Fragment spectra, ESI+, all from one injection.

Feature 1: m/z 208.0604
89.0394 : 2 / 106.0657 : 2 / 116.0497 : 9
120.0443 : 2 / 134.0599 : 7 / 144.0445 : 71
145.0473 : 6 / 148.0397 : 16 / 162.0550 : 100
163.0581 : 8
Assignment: C10H10NO4+; most likely C10H9NO4 as [M+H]+. No structure assigned. Class: Indoles and derivatives. (p = 1.00). Observed at 0.7 min.
Structure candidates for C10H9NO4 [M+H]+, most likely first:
  2-(7-hydroxy-2-oxo-1,3-dihydroindol-3-yl)acetic acid, O=C(O)CC1C(=O)Nc2c(O)cccc21: 0.14
  2-(6-hydroxy-2-oxo-1,3-dihydroindol-3-yl)acetic acid, O=C(O)CC1C(=O)Nc2cc(O)ccc21: 0.05
  2-(5-hydroxy-2-oxo-1,3-dihydroindol-3-yl)acetic acid, O=C(O)CC1C(=O)Nc2ccc(O)cc21 (in silico): 0.03
  something else: 0.78
Peaks:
  m/z 162.0550 C9H8NO2+ (loss of CH2O2)
  m/z 148.0397 C8H6NO2+ (loss of C2H4O2)
  m/z 144.0445 C9H6NO+ (loss of CH2O2 + H2O)
  m/z 134.0599 C8H8NO+ (loss of C2H2O3)
  m/z 116.0497 C8H6N+ (loss of C2H4O4)

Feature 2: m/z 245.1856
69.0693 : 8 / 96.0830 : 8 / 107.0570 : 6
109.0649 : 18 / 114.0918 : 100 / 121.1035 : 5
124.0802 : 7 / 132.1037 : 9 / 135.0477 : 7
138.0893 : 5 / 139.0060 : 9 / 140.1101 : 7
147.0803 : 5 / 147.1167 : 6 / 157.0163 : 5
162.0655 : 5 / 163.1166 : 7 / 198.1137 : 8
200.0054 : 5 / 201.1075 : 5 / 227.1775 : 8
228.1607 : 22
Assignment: C12H25N2O3+; most likely C12H24N2O3 as [M+H]+. No structure assigned. (p = 0.94). Observed at 0.8 min.
Structure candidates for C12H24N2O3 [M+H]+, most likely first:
  N-(6-aminohexanoyl)-6-aminohexanoic acid, NCCCCCC(=O)NCCCCCC(=O)O: 0.30
  something else: 0.70
Peaks:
  m/z 228.1607 C12H22NO3+ (loss of NH3)
  m/z 227.1775 C12H23N2O2+ (loss of H2O)
  m/z 147.1167 C11H15+ (loss of CH10N2O3)
  m/z 114.0918 C6H12NO+
  m/z 109.0649 C7H9O+
  m/z 69.0693 C5H9+

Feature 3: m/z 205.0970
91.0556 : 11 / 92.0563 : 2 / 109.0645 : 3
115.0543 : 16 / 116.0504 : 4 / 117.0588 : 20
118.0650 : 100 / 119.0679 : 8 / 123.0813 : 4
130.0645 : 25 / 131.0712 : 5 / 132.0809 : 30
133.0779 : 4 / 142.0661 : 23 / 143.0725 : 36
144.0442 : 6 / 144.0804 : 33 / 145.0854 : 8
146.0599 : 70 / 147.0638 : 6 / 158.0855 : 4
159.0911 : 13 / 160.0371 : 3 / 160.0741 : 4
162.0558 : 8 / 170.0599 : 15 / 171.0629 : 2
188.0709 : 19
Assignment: Tryptophan, C11H12N2O2, [M+H]+, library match (level 2). SMILES NC(Cc1c[nH]c2ccccc12)C(=O)O. Observed at 0.9 min.
Peaks:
  m/z 188.0709 C11H10NO2+ (loss of NH3)
  m/z 170.0599 C11H8NO+ (loss of H2O + NH3)
  m/z 159.0911 C10H11N2+ tryptophan immonium
  m/z 146.0599 C9H8NO+ (loss of C2H5NO)
  m/z 144.0804 C10H10N+ (loss of CH3NO2)
  m/z 142.0661 C10H8N+ (loss of CH5NO2)
  m/z 132.0809 C9H10N+ (*Cc1c[nH]c2ccccc12)
  m/z 130.0645 C9H8N+ indolylmethyl (quinolinium)
  m/z 118.0650 C8H8N+ (*c1c[nH]c2ccccc12)
  m/z 115.0543 C9H7+ (loss of C2H6N2O2)
  m/z 91.0556 C7H7+

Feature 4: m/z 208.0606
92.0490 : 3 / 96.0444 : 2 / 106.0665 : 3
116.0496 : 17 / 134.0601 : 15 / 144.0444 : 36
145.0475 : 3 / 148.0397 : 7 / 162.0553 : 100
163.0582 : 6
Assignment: C10H10NO4+; most likely C10H9NO4 as [M+H]+. No structure assigned. (p = 1.00). Observed at 1.6 min.
Structure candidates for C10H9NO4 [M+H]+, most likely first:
  2-(7-hydroxy-2-oxo-1,3-dihydroindol-3-yl)acetic acid, O=C(O)CC1C(=O)Nc2c(O)cccc21: 0.14
  2-(6-hydroxy-2-oxo-1,3-dihydroindol-3-yl)acetic acid, O=C(O)CC1C(=O)Nc2cc(O)ccc21: 0.05
  2-(5-hydroxy-2-oxo-1,3-dihydroindol-3-yl)acetic acid, O=C(O)CC1C(=O)Nc2ccc(O)cc21 (in silico): 0.03
  something else: 0.78
Peaks:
  m/z 162.0553 C9H8NO2+ (loss of CH2O2)
  m/z 148.0397 C8H6NO2+ (loss of C2H4O2)
  m/z 144.0444 C9H6NO+ (loss of CH2O2 + H2O)
  m/z 134.0601 C8H8NO+ (loss of C2H2O3)
  m/z 116.0496 C8H6N+ (loss of C2H4O4)

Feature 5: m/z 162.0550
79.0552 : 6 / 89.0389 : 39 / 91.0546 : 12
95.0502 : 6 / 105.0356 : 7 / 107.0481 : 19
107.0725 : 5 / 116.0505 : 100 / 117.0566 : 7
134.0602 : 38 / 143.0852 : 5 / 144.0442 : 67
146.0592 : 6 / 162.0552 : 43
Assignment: Composition C9H8NO2+; not identified further. (p = 1.00) Co-elutes with scan 4, which gives this ion as a fragment: possibly formed in the source. Observed at 1.6 min.
Peaks:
  m/z 162.0552 C9H8NO2+ (precursor)
  m/z 144.0442 C9H6NO+ (loss of H2O)
  m/z 134.0602 C8H8NO+ (loss of CO)
  m/z 116.0505 C8H6N+ (loss of CH2O2)
  m/z 107.0481 C7H7O+ (loss of C2HNO)
  m/z 95.0502 C6H7O+ (loss of C3HNO)
  m/z 91.0546 C7H7+ (loss of C2HNO2)
  m/z 89.0389 C7H5+ (loss of C2H3NO2)
  m/z 79.0552 C6H7+ (loss of C3HNO2)

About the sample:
Sample origin: Homo sapiens
Mass spectrometer: maXis
Preparation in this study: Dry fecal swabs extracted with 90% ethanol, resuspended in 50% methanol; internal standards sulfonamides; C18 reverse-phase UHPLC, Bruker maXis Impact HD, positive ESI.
This injection: material: feces (swab extract); method: C18 RP-UHPLC, positive ESI, Bruker maXis Impact HD; extract: 90% ethanol, resuspended in 50% methanol
Data set: feeding study
Tags: human, fecal, swab wash test
Repository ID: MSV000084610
